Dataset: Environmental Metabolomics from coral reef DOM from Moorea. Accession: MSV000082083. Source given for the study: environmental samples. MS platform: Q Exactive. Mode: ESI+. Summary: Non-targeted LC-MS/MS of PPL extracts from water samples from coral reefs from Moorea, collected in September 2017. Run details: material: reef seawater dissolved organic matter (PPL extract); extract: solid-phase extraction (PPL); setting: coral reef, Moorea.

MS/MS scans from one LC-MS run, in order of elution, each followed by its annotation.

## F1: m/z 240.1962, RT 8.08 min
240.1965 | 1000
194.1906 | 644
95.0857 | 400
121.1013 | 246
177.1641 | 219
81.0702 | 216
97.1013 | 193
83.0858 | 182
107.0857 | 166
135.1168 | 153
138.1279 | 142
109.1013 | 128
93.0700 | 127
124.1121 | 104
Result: The ion is C14H26NO2+.
Annotated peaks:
- 81.0702 = C6H9+
- 83.0858 = C6H11+
- 93.0700 = C7H9+
- 95.0857 = C7H11+
- 97.1013 = C7H13+
- 107.0857 = C8H11+
- 109.1013 = C8H13+
- 121.1013 = C9H13+
- 124.1121 = C8H14N+
- 135.1168 = C10H15+
- 138.1279 = C9H16N+
- 177.1641 = C13H21+ loss of CH5NO2
- 194.1906 = C13H24N+ loss of CH2O2
- 240.1965 = precursor

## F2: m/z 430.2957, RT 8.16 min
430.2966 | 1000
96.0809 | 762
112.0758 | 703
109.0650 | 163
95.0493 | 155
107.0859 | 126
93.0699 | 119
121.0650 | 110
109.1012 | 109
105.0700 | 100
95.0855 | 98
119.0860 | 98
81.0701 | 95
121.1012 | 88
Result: The ion is C26H40NO4+.
Annotated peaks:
- 81.0701 = C6H9+
- 93.0699 = C7H9+
- 95.0493 = C6H7O+
- 95.0855 = C7H11+
- 96.0809 = C6H10N+
- 105.0700 = C8H9+
- 107.0859 = C8H11+
- 109.0650 = C7H9O+
- 109.1012 = C8H13+
- 112.0758 = C6H10NO+
- 119.0860 = C9H11+
- 121.0650 = C8H9O+
- 121.1012 = C9H13+
- 430.2966 = precursor

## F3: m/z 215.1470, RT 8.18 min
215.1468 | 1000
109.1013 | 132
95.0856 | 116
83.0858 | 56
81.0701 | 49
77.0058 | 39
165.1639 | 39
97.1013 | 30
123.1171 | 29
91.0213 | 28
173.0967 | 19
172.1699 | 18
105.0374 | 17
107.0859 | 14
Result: Likely formula C12H22OS ([M+H]+, ion C12H23OS+).
Annotated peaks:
- 77.0058 = C2H5OS+
- 81.0701 = C6H9+
- 83.0858 = C6H11+
- 91.0213 = C3H7OS+
- 95.0856 = C7H11+
- 97.1013 = C7H13+
- 105.0374 = C4H9OS+
- 107.0859 = C8H11+
- 109.1013 = C8H13+
- 123.1171 = C9H15+ loss of C3H8OS
- 165.1639 = C12H21+ loss of H2OS
- 215.1468 = precursor

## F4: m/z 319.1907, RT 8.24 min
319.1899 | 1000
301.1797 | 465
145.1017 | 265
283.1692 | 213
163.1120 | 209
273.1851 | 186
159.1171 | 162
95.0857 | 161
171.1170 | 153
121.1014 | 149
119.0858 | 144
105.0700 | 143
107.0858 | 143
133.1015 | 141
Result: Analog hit: parthenolide | C=C1C(=O)OC2C1CCC(C)=CCCC1(C)OC21 | [M+H]+ | delta +70.0419 | +C4H6O. So [M+H]+ of C19H26O4. The link is tentative.
Annotated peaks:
- 95.0857 = C7H11+
- 105.0700 = C8H9+
- 107.0858 = C8H11+
- 119.0858 = C9H11+
- 121.1014 = C9H13+
- 133.1015 = C10H13+
- 145.1017 = C11H13+
- 159.1171 = C12H15+
- 163.1120 = C11H15O+
- 171.1170 = C13H15+
- 273.1851 = C18H25O2+ loss of CH2O2
- 283.1692 = C19H23O2+ loss of 2 H2O
- 301.1797 = C19H25O3+ loss of H2O
- 319.1899 = precursor

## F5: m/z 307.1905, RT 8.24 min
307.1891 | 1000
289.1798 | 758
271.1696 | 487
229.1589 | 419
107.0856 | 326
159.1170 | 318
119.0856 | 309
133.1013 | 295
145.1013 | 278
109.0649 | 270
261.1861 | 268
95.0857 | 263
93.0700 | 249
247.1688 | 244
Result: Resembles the [M+H]+ spectrum of parthenolide (C=C1C(=O)OC2C1CCC(C)=CCCC1(C)OC21, m/z 249.1485); the precursor differs by +C3H6O. Formula C18H26O4, [M+H]+. The scaffold is a hypothesis.
Annotated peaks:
- 93.0700 = C7H9+
- 95.0857 = C7H11+
- 107.0856 = C8H11+
- 109.0649 = C7H9O+
- 119.0856 = C9H11+
- 133.1013 = C10H13+
- 145.1013 = C11H13+
- 159.1170 = C12H15+
- 229.1589 = C16H21O+ loss of C2H6O3
- 247.1688 = C16H23O2+ loss of C2H4O2
- 261.1861 = C17H25O2+ loss of CH2O2
- 271.1696 = C18H23O2+ loss of 2 H2O
- 289.1798 = C18H25O3+ loss of H2O
- 307.1891 = precursor

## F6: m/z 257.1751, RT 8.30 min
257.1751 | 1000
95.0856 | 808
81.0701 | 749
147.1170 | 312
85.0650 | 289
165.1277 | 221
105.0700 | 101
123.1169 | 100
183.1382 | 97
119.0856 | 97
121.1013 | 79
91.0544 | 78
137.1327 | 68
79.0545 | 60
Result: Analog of FA 12:2;O2; mass difference +28.0313, +C2H4. Formula C14H24O4, [M+H]+. Likely change: C2H4 more (chain two carbons longer, or two methyls). Treat the relationship as a lead only.
Annotated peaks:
- 79.0545 = C6H7+
- 81.0701 = C6H9+
- 85.0650 = C5H9O+
- 91.0544 = C7H7+
- 95.0856 = C7H11+
- 105.0700 = C8H9+
- 119.0856 = C9H11+
- 121.1013 = C9H13+
- 123.1169 = C9H15+
- 137.1327 = C10H17+
- 147.1170 = C11H15+
- 165.1277 = C11H17O+ loss of C3H8O3
- 183.1382 = C11H19O2+ loss of C3H6O2
- 257.1751 = precursor

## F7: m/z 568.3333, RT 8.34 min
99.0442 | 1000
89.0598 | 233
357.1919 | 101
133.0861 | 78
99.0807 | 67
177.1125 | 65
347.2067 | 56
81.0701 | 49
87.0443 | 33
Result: Likely formula C26H46O12 ([M+NH4]+, ion C26H50NO12+).
Annotated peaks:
- 81.0701 = C6H9+
- 89.0598 = C4H9O2+
- 99.0442 = C5H7O2+
- 99.0807 = C6H11O+
- 133.0861 = C6H13O3+
- 177.1125 = C8H17O4+
- 347.2067 = C17H31O7+

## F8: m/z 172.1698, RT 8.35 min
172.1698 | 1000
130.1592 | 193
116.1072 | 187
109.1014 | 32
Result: Likely formula C10H21NO ([M+H]+, ion C10H22NO+). Likely class: Carboxylic acids and derivatives.
Possible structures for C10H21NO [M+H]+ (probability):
- 17% N,N-Dibutylacetamide, CCCCN(CCCC)C(C)=O
- 83% not listed
Annotated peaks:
- 109.1014 = C8H13+ loss of C2H9NO
- 116.1072 = C6H14NO+ loss of C4H8
- 130.1592 = C8H20N+ loss of C2H2O
- 172.1698 = precursor

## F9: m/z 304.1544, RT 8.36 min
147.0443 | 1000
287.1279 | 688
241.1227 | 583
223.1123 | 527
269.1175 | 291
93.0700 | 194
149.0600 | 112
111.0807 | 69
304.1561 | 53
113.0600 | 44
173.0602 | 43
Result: Likely formula C17H18O4 ([M+NH4]+, ion C17H22NO4+).
Annotated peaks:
- 93.0700 = C7H9+
- 111.0807 = C7H11O+
- 113.0600 = C6H9O2+
- 147.0443 = C9H7O2+
- 149.0600 = C9H9O2+
- 173.0602 = C11H9O2+
- 223.1123 = C16H15O+ loss of CH7NO3
- 241.1227 = C16H17O2+ loss of CH5NO2
- 269.1175 = C17H17O3+ loss of H2O + NH3
- 287.1279 = C17H19O4+ loss of NH3
- 304.1561 = precursor

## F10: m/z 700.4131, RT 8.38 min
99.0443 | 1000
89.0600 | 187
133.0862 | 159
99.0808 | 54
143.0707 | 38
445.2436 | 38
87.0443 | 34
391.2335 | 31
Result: Likely formula C32H58O15 ([M+NH4]+, ion C32H62NO15+). Likely class: Carboxylic acids and derivatives.
Annotated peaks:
- 89.0600 = C4H9O2+
- 99.0443 = C5H7O2+
- 99.0808 = C6H11O+
- 133.0862 = C6H13O3+

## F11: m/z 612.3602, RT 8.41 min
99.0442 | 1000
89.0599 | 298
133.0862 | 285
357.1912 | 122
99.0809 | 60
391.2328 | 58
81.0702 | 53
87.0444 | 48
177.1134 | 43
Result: Likely formula C28H50O13 ([M+NH4]+, ion C28H54NO13+). Likely class: Carboxylic acids and derivatives.
Annotated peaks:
- 81.0702 = C6H9+
- 87.0444 = C4H7O2+
- 89.0599 = C4H9O2+
- 99.0442 = C5H7O2+
- 99.0809 = C6H11O+
- 133.0862 = C6H13O3+
- 391.2328 = C19H35O8+

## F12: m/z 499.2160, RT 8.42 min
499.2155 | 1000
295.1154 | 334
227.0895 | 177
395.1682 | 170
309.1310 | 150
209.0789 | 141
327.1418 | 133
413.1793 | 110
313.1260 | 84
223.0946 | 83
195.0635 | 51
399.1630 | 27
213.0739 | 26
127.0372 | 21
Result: Likely formula C22H36O11 ([M+Na]+, ion C22H36NaO11+).
Annotated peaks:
- 127.0372 = C4H8NaO3+
- 195.0635 = C8H12NaO4+
- 209.0789 = C9H14NaO4+
- 213.0739 = C8H14NaO5+
- 223.0946 = C10H16NaO4+
- 227.0895 = C9H16NaO5+
- 295.1154 = C13H20NaO6+
- 309.1310 = C14H22NaO6+
- 313.1260 = C13H22NaO7+
- 327.1418 = C14H24NaO7+
- 395.1682 = C18H28NaO8+
- 399.1630 = C17H28NaO9+
- 413.1793 = C18H30NaO9+ loss of C4H6O2
- 499.2155 = precursor

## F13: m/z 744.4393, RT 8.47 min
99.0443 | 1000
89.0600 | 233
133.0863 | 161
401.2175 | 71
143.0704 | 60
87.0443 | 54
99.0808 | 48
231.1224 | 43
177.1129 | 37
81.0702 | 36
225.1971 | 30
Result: Likely formula C34H62O16 ([M+NH4]+, ion C34H66NO16+).
Annotated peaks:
- 87.0443 = C4H7O2+
- 89.0600 = C4H9O2+
- 99.0443 = C5H7O2+
- 99.0808 = C6H11O+
- 133.0863 = C6H13O3+
- 143.0704 = C7H11O3+
- 231.1224 = C11H19O5+
- 401.2175 = C20H33O8+

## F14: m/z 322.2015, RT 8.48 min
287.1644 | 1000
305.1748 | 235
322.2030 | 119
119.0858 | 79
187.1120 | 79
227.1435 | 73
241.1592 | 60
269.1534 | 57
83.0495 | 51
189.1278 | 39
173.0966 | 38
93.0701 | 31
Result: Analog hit: Psilostachyin B | C=C1C(=O)OC2C1CCC(C)=C1CCC(=O)OC12C | [M+NH4]+ | delta +42.0470 | +C3H6. That gives C18H24O4 ([M+NH4]+). The scaffold is a hypothesis.
Annotated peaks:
- 93.0701 = C7H9+
- 119.0858 = C9H11+
- 187.1120 = C13H15O+
- 189.1278 = C13H17O+
- 227.1435 = C16H19O+ loss of C2H9NO3
- 241.1592 = C17H21O+ loss of CH7NO3
- 269.1534 = C18H21O2+ loss of 2 H2O + NH3
- 287.1644 = C18H23O3+ loss of H2O + NH3
- 305.1748 = C18H25O4+ loss of NH3
- 322.2030 = precursor

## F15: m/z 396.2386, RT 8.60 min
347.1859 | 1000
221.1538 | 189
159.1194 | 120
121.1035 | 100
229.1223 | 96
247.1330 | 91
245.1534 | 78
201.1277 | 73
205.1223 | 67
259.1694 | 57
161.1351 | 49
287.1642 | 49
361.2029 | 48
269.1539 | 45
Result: Likely formula C21H30O6 ([M+NH4]+, ion C21H34NO6+).
Annotated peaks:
- 201.1277 = C14H17O+
- 205.1223 = C13H17O2+
- 221.1538 = C14H21O2+
- 245.1534 = C16H21O2+
- 247.1330 = C15H19O3+
- 259.1694 = C17H23O2+
- 269.1539 = C18H21O2+
- 287.1642 = C18H23O3+
- 347.1859 = C20H27O5+ loss of CH7NO

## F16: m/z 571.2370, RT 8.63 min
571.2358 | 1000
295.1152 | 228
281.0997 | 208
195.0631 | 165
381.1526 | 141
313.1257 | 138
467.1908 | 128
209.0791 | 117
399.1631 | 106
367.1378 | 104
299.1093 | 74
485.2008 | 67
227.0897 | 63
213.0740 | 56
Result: Likely formula C25H40O13 ([M+Na]+, ion C25H40NaO13+). Likely class: Carboxylic acids and derivatives.
Possible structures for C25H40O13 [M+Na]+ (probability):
- 8% COC(=O)CC(C)OC(=O)CC(C)OC(=O)CC(C)OC(=O)CC(C)OC(=O)CC(C)OC(=O)CC(C)O (in silico)
- 5% CCC(O)C(=O)OC(CC)C(=O)OC(CC)C(=O)OC(CC)C(=O)OC(CC)C(=O)OC(CC)C(=O)OC
- 87% not listed
Annotated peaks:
- 195.0631 = C8H12NaO4+
- 209.0791 = C9H14NaO4+
- 213.0740 = C8H14NaO5+
- 227.0897 = C9H16NaO5+
- 281.0997 = C12H18NaO6+
- 295.1152 = C13H20NaO6+
- 313.1257 = C13H22NaO7+
- 367.1378 = C16H24NaO8+
- 381.1526 = C17H26NaO8+
- 399.1631 = C17H28NaO9+
- 485.2008 = C21H34NaO11+ loss of C4H6O2
- 571.2358 = precursor

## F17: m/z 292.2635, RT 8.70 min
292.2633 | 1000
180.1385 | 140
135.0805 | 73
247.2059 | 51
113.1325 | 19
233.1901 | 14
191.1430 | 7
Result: Likely formula C19H33NO ([M+H]+, ion C19H34NO+). Likely class: Benzene and substituted derivatives.
Annotated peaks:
- 113.1325 = C8H17+
- 135.0805 = C9H11O+
- 180.1385 = C11H18NO+
- 191.1430 = C13H19O+
- 233.1901 = C16H25O+ loss of C3H9N
- 247.2059 = C17H27O+ loss of C2H7N
- 292.2633 = precursor

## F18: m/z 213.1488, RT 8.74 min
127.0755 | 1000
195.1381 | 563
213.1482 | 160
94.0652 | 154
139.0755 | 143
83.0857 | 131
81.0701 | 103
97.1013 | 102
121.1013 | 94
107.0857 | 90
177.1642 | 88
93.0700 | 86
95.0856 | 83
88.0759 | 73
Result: The ion is C12H21O3+.
Annotated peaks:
- 81.0701 = C6H9+
- 83.0857 = C6H11+
- 93.0700 = C7H9+
- 95.0856 = C7H11+
- 97.1013 = C7H13+
- 107.0857 = C8H11+
- 121.1013 = C9H13+ loss of C3H8O3
- 127.0755 = C7H11O2+ loss of C5H10O
- 139.0755 = C8H11O2+ loss of C4H10O
- 195.1381 = C12H19O2+ loss of H2O
- 213.1482 = precursor

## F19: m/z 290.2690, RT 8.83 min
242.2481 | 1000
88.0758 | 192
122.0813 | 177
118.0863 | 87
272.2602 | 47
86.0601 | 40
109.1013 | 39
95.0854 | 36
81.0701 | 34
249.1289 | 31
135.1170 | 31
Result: The ion is C16H36NO3+. Likely class: Organonitrogen compounds.
Annotated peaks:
- 86.0601 = C4H8NO+
- 88.0758 = C4H10NO+
- 118.0863 = C5H12NO2+
- 122.0813 = C4H12NO3+
- 242.2481 = C15H32NO+ loss of CH4O2

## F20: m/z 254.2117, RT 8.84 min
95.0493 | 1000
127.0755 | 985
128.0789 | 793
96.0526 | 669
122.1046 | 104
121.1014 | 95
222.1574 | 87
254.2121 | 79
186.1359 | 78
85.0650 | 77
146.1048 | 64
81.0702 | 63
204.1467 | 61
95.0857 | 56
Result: The ion is C15H28NO2+.
Annotated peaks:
- 81.0702 = C6H9+
- 85.0650 = C5H9O+
- 95.0493 = C6H7O+
- 95.0857 = C7H11+
- 121.1014 = C9H13+
- 127.0755 = C7H11O2+
- 254.2121 = precursor

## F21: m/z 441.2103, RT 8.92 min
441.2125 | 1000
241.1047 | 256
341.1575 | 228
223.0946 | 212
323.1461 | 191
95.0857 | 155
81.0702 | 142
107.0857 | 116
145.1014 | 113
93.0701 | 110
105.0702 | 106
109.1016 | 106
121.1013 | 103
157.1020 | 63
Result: Likely formula C20H34O9 ([M+Na]+, ion C20H34NaO9+). This ion alone may not settle the call.
Annotated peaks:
- 81.0702 = C6H9+
- 93.0701 = C7H9+
- 95.0857 = C7H11+
- 105.0702 = C8H9+
- 107.0857 = C8H11+
- 109.1016 = C8H13+
- 121.1013 = C9H13+
- 145.1014 = C11H13+
- 157.1020 = C12H13+
- 223.0946 = C10H16NaO4+
- 241.1047 = C10H18NaO5+
- 323.1461 = C15H24NaO6+
- 341.1575 = C15H26NaO7+
- 441.2125 = precursor

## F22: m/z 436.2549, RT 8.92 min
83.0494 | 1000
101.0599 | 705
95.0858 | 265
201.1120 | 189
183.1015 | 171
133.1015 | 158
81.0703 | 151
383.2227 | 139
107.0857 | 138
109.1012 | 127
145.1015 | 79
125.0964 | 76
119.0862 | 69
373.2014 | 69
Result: Likely formula C20H34O9 ([M+NH4]+, ion C20H38NO9+).
Annotated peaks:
- 81.0703 = C6H9+
- 83.0494 = C5H7O+
- 95.0858 = C7H11+
- 101.0599 = C5H9O2+
- 107.0857 = C8H11+
- 109.1012 = C8H13+
- 119.0862 = C9H11+
- 125.0964 = C8H13O+
- 133.1015 = C10H13+
- 145.1015 = C11H13+
- 183.1015 = C10H15O3+
- 201.1120 = C10H17O4+

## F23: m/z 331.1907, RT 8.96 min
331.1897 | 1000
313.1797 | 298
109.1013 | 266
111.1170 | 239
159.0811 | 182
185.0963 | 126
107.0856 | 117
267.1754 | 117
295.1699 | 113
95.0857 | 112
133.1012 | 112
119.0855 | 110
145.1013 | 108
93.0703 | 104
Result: The ion is C20H27O4+.
Annotated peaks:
- 93.0703 = C7H9+
- 95.0857 = C7H11+
- 107.0856 = C8H11+
- 109.1013 = C8H13+
- 111.1170 = C8H15+
- 119.0855 = C9H11+
- 133.1012 = C10H13+
- 145.1013 = C11H13+
- 159.0811 = C11H11O+
- 185.0963 = C13H13O+
- 267.1754 = C19H23O+ loss of CH2O2 + H2O
- 295.1699 = C20H23O2+ loss of 2 H2O
- 313.1797 = C20H25O3+ loss of H2O
- 331.1897 = precursor

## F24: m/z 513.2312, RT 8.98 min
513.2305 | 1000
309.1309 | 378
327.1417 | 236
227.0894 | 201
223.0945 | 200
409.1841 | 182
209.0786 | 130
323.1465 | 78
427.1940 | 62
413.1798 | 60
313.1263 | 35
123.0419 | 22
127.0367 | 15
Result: Likely formula C23H38O11 ([M+Na]+, ion C23H38NaO11+).
Annotated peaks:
- 123.0419 = C5H8NaO2+
- 209.0786 = C9H14NaO4+
- 223.0945 = C10H16NaO4+
- 227.0894 = C9H16NaO5+
- 309.1309 = C14H22NaO6+
- 313.1263 = C13H22NaO7+
- 323.1465 = C15H24NaO6+
- 327.1417 = C14H24NaO7+
- 409.1841 = C19H30NaO8+
- 413.1798 = C18H30NaO9+
- 427.1940 = C19H32NaO9+ loss of C4H6O2
- 513.2305 = precursor

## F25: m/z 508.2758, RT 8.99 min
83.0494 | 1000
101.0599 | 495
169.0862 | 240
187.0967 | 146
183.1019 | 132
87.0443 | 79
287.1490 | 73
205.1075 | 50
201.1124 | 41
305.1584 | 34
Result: Likely formula C23H38O11 ([M+NH4]+, ion C23H42NO11+). Likely class: Carboxylic acids and derivatives.
Annotated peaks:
- 83.0494 = C5H7O+
- 87.0443 = C4H7O2+
- 101.0599 = C5H9O2+
- 169.0862 = C9H13O3+
- 183.1019 = C10H15O3+
- 187.0967 = C9H15O4+
- 201.1124 = C10H17O4+
- 205.1075 = C9H17O5+
- 287.1490 = C14H23O6+

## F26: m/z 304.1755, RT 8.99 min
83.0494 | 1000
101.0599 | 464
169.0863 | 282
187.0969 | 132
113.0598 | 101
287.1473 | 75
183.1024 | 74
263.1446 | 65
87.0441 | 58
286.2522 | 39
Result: Likely formula C14H22O6 ([M+NH4]+, ion C14H26NO6+).
Annotated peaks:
- 83.0494 = C5H7O+
- 87.0441 = C4H7O2+
- 101.0599 = C5H9O2+
- 113.0598 = C6H9O2+
- 169.0863 = C9H13O3+
- 183.1024 = C10H15O3+
- 187.0969 = C9H15O4+

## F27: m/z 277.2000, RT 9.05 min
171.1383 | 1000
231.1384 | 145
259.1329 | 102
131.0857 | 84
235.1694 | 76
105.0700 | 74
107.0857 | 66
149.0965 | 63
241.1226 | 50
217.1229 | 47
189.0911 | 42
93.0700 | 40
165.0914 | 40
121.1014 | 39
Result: Likely formula C14H28O5 ([M+H]+, ion C14H29O5+).
Possible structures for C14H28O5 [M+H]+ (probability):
- 18% 2-[2-(2-hydroxyethoxy)ethoxy]ethyl octanoate, CCCCCCCC(=O)OCCOCCOCCO
- 82% not listed
Annotated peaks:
- 93.0700 = C7H9+
- 105.0700 = C8H9+
- 107.0857 = C8H11+
- 131.0857 = C10H11+
- 149.0965 = C10H13O+
- 171.1383 = C10H19O2+

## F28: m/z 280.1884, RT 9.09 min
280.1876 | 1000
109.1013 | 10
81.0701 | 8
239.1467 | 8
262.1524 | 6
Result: The ion is C14H27NNaO3+. This ion alone may not settle the call.
Annotated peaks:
- 81.0701 = C6H9+
- 109.1013 = C8H13+
- 280.1876 = precursor

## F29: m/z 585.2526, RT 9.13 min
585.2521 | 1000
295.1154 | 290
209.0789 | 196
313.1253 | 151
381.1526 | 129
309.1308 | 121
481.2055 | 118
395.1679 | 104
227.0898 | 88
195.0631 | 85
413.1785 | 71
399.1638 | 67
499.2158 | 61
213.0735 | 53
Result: Likely formula C26H42O13 ([M+Na]+, ion C26H42NaO13+).
Annotated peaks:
- 195.0631 = C8H12NaO4+
- 209.0789 = C9H14NaO4+
- 213.0735 = C8H14NaO5+
- 227.0898 = C9H16NaO5+
- 295.1154 = C13H20NaO6+
- 309.1308 = C14H22NaO6+
- 313.1253 = C13H22NaO7+
- 381.1526 = C17H26NaO8+
- 395.1679 = C18H28NaO8+
- 399.1638 = C17H28NaO9+
- 413.1785 = C18H30NaO9+
- 481.2055 = C22H34NaO10+
- 499.2158 = C22H36NaO11+ loss of C4H6O2
- 585.2521 = precursor

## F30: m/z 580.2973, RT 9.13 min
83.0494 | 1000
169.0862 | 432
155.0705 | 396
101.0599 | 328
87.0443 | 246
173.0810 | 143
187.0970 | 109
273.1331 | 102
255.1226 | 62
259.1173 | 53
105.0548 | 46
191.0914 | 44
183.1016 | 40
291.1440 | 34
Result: Likely formula C26H42O13 ([M+NH4]+, ion C26H46NO13+). Likely class: Carboxylic acids and derivatives.
Annotated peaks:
- 83.0494 = C5H7O+
- 87.0443 = C4H7O2+
- 101.0599 = C5H9O2+
- 105.0548 = C4H9O3+
- 155.0705 = C8H11O3+
- 169.0862 = C9H13O3+
- 173.0810 = C8H13O4+
- 183.1016 = C10H15O3+
- 187.0970 = C9H15O4+
- 191.0914 = C8H15O5+
- 255.1226 = C13H19O5+
- 259.1173 = C12H19O6+
- 273.1331 = C13H21O6+
